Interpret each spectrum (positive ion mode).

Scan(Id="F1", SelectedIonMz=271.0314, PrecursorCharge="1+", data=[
    (90.0543, 4),
    (92.0352, 4),
    (108.0431, 10, "C4H4N4+•"),
    (116.0257, 4),
    (124.1161, 4),
    (156.0116, 100, "C6H6NO2S+ loss of C3H5N3S"),
    (157.0103, 7),
    (158.0086, 7, "C6H8NS2+ loss of C3H3N3O2"),
    (158.9971, 5),
    (159.0788, 5),
    (164.9843, 5),
    (180.0813, 4),
    (203.0653, 4),
    (233.1002, 4),
    (237.0268, 4),
    (250.0530, 5),
    (269.1567, 5),
    (271.0314, 44, "C9H11N4O2S2+ precursor")
])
C9H10N4O2S2, seen as [M+H]+; assigned to sulfamethizole, Cc1nnc(NS(=O)(=O)c2ccc(N)cc2)s1. Estimated probability 0.91. Retention 2.1 min.
Chance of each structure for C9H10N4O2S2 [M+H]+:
  sulfamethizole, Cc1nnc(NS(=O)(=O)c2ccc(N)cc2)s1, p=91%
  other, p=9%

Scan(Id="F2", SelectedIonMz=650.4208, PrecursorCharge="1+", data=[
    (89.0591, 3),
    (111.1155, 3),
    (144.0795, 3),
    (175.0959, 5, "C8H15O4+"),
    (177.1231, 4),
    (184.0738, 3, "C5H15NO4P+"),
    (199.1210, 3),
    (241.1716, 3),
    (283.1838, 3),
    (287.1786, 4, "C22H23+"),
    (309.1952, 3),
    (536.6864, 3),
    (617.3710, 3),
    (639.4166, 3),
    (647.7825, 3),
    (648.4149, 6),
    (648.4563, 3),
    (650.4203, 100, "C36H61NO7P+ precursor")
])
Lipid: PC O-28:7 (C36H60NO7P, [M+H]+). Sum composition; the individual chains are not resolved. Retention 7.4 min.

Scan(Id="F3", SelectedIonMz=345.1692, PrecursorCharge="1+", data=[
    (105.0771, 6),
    (121.0672, 6),
    (124.1195, 7),
    (127.0465, 6),
    (133.0615, 12),
    (134.0671, 7),
    (137.0589, 100, "C8H9O2+"),
    (138.0617, 9),
    (163.0733, 30),
    (164.0733, 7),
    (181.0449, 9),
    (185.0941, 7),
    (221.1531, 6, "C14H21O2+ loss of C6H4O3"),
    (295.1349, 13),
    (301.1089, 6),
    (321.0840, 6),
    (327.1531, 9),
    (343.0962, 7)
])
The ion is C20H25O5+. Estimated probability 1.00. Retention 2.8 min.
Chance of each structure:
  Secoisolariciresinol, COc1cc(CC(CO)C(CO)Cc2ccc(O)c(OC)c2)ccc1O as [M+H-H2O]+, p=21%
  3,4-Divanillyltetrahydrofuran, COc1cc(CC2COCC2Cc2ccc(O)c(OC)c2)ccc1O as [M+H]+, p=8%
  C=CCC1CC2(C(C)Cc3ccc(OC)c(O)c3)OCOC2=CC1=O as [M+H]+, p=3%
  other, p=68%

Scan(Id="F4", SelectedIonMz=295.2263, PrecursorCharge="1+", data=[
    (81.0696, 26, "C6H9+"),
    (82.0369, 11),
    (83.0462, 8),
    (91.0562, 9),
    (99.0806, 18, "C6H11O+ loss of C12H20O2"),
    (107.0854, 13, "C8H11+ loss of C10H20O3"),
    (123.1150, 13),
    (145.1044, 9),
    (148.1141, 9),
    (151.1122, 19, "C10H15O+ loss of C8H16O2"),
    (161.1323, 15, "C12H17+ loss of C6H14O3"),
    (163.1083, 27),
    (177.1767, 9),
    (193.1320, 9),
    (249.2200, 17, "C17H29O+ loss of CH2O2"),
    (259.2099, 12),
    (277.2157, 100, "C18H29O2+ loss of H2O"),
    (278.2229, 36, "C18H30O2+•")
])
The ion is C18H31O3+. Estimated probability 1.00. Retention 5.9 min.

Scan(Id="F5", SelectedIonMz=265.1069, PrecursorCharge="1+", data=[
    (115.0559, 12),
    (117.0692, 11, "C9H9+ loss of C5H8O5"),
    (145.0638, 36, "C10H9O+ loss of C4H8O4"),
    (146.0694, 8),
    (173.0600, 100, "C11H9O2+ loss of C3H8O3"),
    (174.0646, 11),
    (190.0625, 63, "C11H10O3+•"),
    (191.0667, 9),
    (202.0621, 10),
    (203.0756, 16),
    (204.0750, 7),
    (205.0855, 90, "C12H13O3+ loss of C2H4O2"),
    (206.0867, 8),
    (215.0686, 8),
    (217.0845, 50, "C13H13O3+ loss of CH4O2"),
    (218.0892, 8),
    (223.0973, 16),
    (265.1081, 8, "C14H17O5+ precursor")
])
The ion is C14H17O5+. Estimated probability 1.00. Retention 2.9 min.

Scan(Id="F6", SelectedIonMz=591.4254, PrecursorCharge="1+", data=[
    (157.1027, 2),
    (159.1107, 3),
    (213.1647, 2),
    (393.3401, 3),
    (411.3620, 100, "C29H47O+ loss of C6H12O6"),
    (412.3658, 33),
    (413.3637, 2),
    (429.3719, 9, "C29H49O2+ loss of C6H10O5"),
    (589.4258, 11),
    (591.4278, 8, "C35H59O7+ precursor")
])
Likely formula C35H58O7 ([M+H]+, ion C35H59O7+). Estimated probability 0.94. Retention 7.0 min.
Chance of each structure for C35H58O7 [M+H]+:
  CCC(CCC(C)C1CCC2C3C(=O)C=C4CC(OC5OC(CO)C(O)C(O)C5O)CCC4(C)C3CCC12C)C(C)C, p=47%
  other, p=53%
